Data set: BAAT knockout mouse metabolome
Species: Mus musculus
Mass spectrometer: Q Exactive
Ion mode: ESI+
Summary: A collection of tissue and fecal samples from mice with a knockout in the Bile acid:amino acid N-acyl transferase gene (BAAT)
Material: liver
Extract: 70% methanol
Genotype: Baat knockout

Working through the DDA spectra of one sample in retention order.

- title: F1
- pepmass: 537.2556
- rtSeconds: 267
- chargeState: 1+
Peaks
295.1641,10.99% C15H23N2O4+; 243.0974,19.40% C10H15N2O5+; 136.0756,100.00% C8H10NO+; 114.0549,17.76% C5H8NO2+; 102.0549,42.41% C4H8NO2+
91.0655,34.55%; 91.0542,11.87% C7H7+; 86.0962,12.37% C5H12N+; 84.0443,24.24% C4H6NO+; 70.0650,10.41% C4H8N+
Interpretation: C25H37N4O9+; most likely C25H36N4O9 as [M+H]+. No structure assigned. Class: Polypeptides.

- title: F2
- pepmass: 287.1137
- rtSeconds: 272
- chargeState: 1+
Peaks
273.0975,14.60% C13H13N4O3+ loss of CH2; 257.1031,5.53% C13H13N4O2+ loss of CH2O; 255.0880,9.16% C13H11N4O2+ loss of CH4O; 230.0926,38.92% C12H12N3O2+ loss of C2H3NO; 186.1028,5.61% C11H12N3+ loss of C3H3NO3
184.0868,3.15%; 175.0865,100.00% C10H11N2O+ loss of C4H4N2O2; 157.0759,40.67% C10H9N2+ loss of C4H6N2O3; 130.0654,3.79%; 91.0660,5.28%
Interpretation: C14H15N4O3+; most likely C14H14N4O3 as [M+H]+. No structure assigned. Class: Pteridines and derivatives.
Ranked candidates for C14H14N4O3 [M+H]+: 10-(methoxymethyl)-7,8-dimethylbenzo[g]pteridine-2,4-dione, COCn1c2nc(=O)[nH]c(=O)c-2nc2cc(C)c(C)cc21, p=0.32; 10-(2-hydroxyethyl)-7,8-dimethylbenzo[g]pteridine-2,4-dione, Cc1cc2nc3c(=O)[nH]c(=O)nc-3n(CCO)c2cc1C, p=0.08; COCn1c(=O)nc(O)c2nc3cc(C)c(C)cc3nc21 (in silico), p=0.04; Cc1cc2c(cc1C)[n+]([O-])c1c(=O)n(C)c(=O)nc-1n2C, p=0.03; something else, p=0.53

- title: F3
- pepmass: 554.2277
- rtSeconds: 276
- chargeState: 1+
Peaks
288.1010,69.09%; 234.1236,24.66% C12H16N3O2+; 174.0579,38.67% C7H12NO2S+; 146.0635,44.04% C6H12NOS+; 120.0807,91.50%
104.0527,55.96% C4H10NS+; 98.0600,18.43% C5H8NO+; 87.0552,100.00% C3H7N2O+; 61.0107,27.22% C2H5S+; 56.0497,25.17% C3H6N+
Interpretation: C24H36N5O8S+; most likely C24H35N5O8S as [M+H]+. No structure assigned.

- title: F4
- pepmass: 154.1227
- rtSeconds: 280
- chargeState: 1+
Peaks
154.1225,67.97% C9H16NO+ (precursor); 136.1116,7.98% C9H14N+ loss of H2O; 84.0444,5.72% C4H6NO+ loss of C5H10; 83.0854,26.10% C6H11+ loss of C3H5NO; 78.0742,5.03%
72.0443,100.00% C3H6NO+ loss of C6H10; 55.0544,17.66% C4H7+ loss of C5H9NO
Interpretation: Ion formula C9H16NO+; adduct and structure open.

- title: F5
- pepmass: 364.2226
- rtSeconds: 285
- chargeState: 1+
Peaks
293.1866,3.20%; 219.1126,13.96% C12H15N2O2+ loss of C7H15NO2; 191.1178,33.01% C11H15N2O+ loss of C8H15NO3; 146.1175,26.93% C7H16NO2+; 120.0808,100.00%
103.0544,1.61%; 91.0655,4.78%; 86.0963,27.27% C5H12N+
Interpretation: C19H30N3O4+; most likely C19H29N3O4 as [M+H]+. No structure assigned. Class: Polypeptides.
Ranked candidates for C19H29N3O4 [M+H]+: COC(=O)C(CC(C)C)NC(=O)C(Cc1ccccc1)NC(=O)C(C)N (in silico), p=0.14; something else, p=0.86

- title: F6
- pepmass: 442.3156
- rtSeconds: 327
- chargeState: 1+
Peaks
389.2676,100.00% C24H37O4+ loss of 2 H2O + NH3; 371.2573,87.50% C24H35O3+ loss of H9NO3; 353.2467,75.59% C24H33O2+ loss of H11NO4; 335.2358,17.43%; 255.2105,18.08%
157.1008,15.99% C12H13+; 145.1010,16.60% C11H13+; 119.0855,18.35% C9H11+; 105.0698,16.21% C8H9+; 95.0854,19.25% C7H11+
Interpretation: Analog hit: 3-Dehydrocholic acid | CC(CCC(=O)O)C1CCC2C3C(O)CC4CC(=O)CCC4(C)C3CC(O)C12C | [M+NH4]+ | delta +18.0106 | +H2O. That gives C24H44NO6+. The formula is firmer than the structure.

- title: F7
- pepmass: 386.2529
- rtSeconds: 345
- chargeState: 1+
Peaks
123.1167,100.00% C9H15+; 123.0805,20.29% C8H11O+; 121.1013,28.98% C9H13+; 109.1012,18.08% C8H13+; 107.0854,23.95% C8H11+
95.0854,36.47% C7H11+; 95.0491,28.88% C6H7O+; 93.0700,20.89% C7H9+; 81.0698,33.91% C6H9+; 67.0542,19.37% C5H7+
Interpretation: C20H36NO6+; most likely C20H32O6 as [M+NH4]+. No structure assigned.

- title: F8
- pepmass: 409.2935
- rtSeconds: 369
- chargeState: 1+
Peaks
373.2735,26.46% C24H37O3+ loss of 2 H2O; 355.2628,100.00% C24H35O2+ loss of 3 H2O; 331.2627,49.56% C22H35O2+ loss of C2H6O3; 257.2252,27.64% C19H29+ loss of C5H12O5; 255.2102,40.14%
147.1165,30.57% C11H15+; 145.1013,27.88% C11H13+; 107.0854,30.47% C8H11+; 95.0856,29.00% C7H11+; 81.0699,28.25% C6H9+
Interpretation: C24H41O5+; most likely C24H40O5 as [M+H]+. No structure assigned. Class: Steroids and steroid derivatives.

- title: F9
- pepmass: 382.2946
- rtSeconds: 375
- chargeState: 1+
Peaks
382.2944,100.00% C22H40NO4+ (precursor); 123.1167,9.95% C9H15+; 109.1011,13.15% C8H13+; 97.1011,4.36% C7H13+; 91.0681,5.66%
85.0283,99.61% C4H5O2+; 83.0855,4.87% C6H11+; 81.0698,8.53% C6H9+; 69.0699,56.88% C5H9+; 60.0810,19.02% C3H10N+
Interpretation: Ion formula C22H40NO4+; adduct and structure open.

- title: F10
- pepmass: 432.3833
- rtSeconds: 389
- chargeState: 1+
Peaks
432.3815,31.59% C28H50NO2+ (precursor); 414.3722,100.00% C28H48NO+ loss of H2O; 276.2681,7.88% C19H34N+ loss of C9H16O2; 260.2011,7.03% C17H26NO+ loss of C11H24O; 252.2665,7.42%
121.0647,38.67% C8H9O+; 119.0856,18.18% C9H11+; 105.0699,96.14% C8H9+; 93.0701,9.82% C7H9+; 69.0334,7.13% C4H5O+
Interpretation: C28H50NO2+; most likely C28H49NO2 as [M+H]+. No structure assigned.
Ranked candidates for C28H49NO2 [M+H]+: CCCCCCCCCCCCCCCCCC(O)CC(=O)NCCc1ccccc1 (in silico), p=0.07; CCCCCCCC(O)CCCCCCCCCCCC(=O)NCCc1ccccc1 (in silico), p=0.03; something else, p=0.90

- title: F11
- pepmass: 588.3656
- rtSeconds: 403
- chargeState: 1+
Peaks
588.3644,28.74% C30H55NO8P+ (precursor); 570.3500,7.95%; 526.3621,7.03%; 184.0732,92.53% C5H15NO4P+; 124.9998,21.80% C2H6O4P+
104.1069,100.00% C5H14NO+; 86.0963,48.97% C5H12N+; 71.0730,6.46%; 61.9929,4.78%; 60.0809,16.09% C3H10N+
Interpretation: [M+H]+ of PC 22:3, C30H54NO8P.

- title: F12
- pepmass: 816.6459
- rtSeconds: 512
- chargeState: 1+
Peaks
816.6487,2.53% C46H91NO8P+ (precursor); 750.9689,2.10%; 184.0732,100.00% C5H15NO4P+; 124.9997,26.32% C2H6O4P+; 104.1071,2.55%
98.9838,2.89%; 91.0655,8.76%; 86.0964,39.60% C5H12N+; 71.0729,3.82%; 60.0809,9.53% C3H10N+
Interpretation: Lipid: PC 38:1 (C46H90NO8P, [M+H]+).

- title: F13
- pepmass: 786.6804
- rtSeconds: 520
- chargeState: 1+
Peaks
624.6281,48.32% C40H82NO3+ loss of C6H10O5; 606.6170,100.00% C40H80NO2+ loss of C6H12O6; 340.3573,22.85% C22H46NO+; 284.2948,30.66% C18H38NO+; 266.2846,21.19% C18H36N+
184.0737,23.56% C9H12O4+•; 95.0854,17.96% C7H11+; 81.0698,15.62% C6H9+; 67.0543,19.30% C5H7+; 60.0446,21.96% C2H6NO+
Interpretation: C46H92NO8+; most likely C46H91NO8 as [M+H]+. No structure assigned. Class: Sphingolipids.

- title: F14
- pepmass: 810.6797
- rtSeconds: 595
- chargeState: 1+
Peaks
630.6192,28.81% C42H80NO2+ loss of C6H12O6; 264.2682,100.00% C18H34N+; 96.0806,10.60% C6H10N+; 95.0853,10.02% C7H11+; 91.0648,10.25%
82.0651,46.48% C5H8N+; 81.0697,11.41% C6H9+; 67.0542,11.69% C5H7+; 56.0497,14.32% C3H6N+; 55.0545,11.51% C4H7+
Interpretation: Head-group and chain ions give hexosylceramide: HexCer 18:1;O2/24:1, C48H91NO8, [M+H]+.
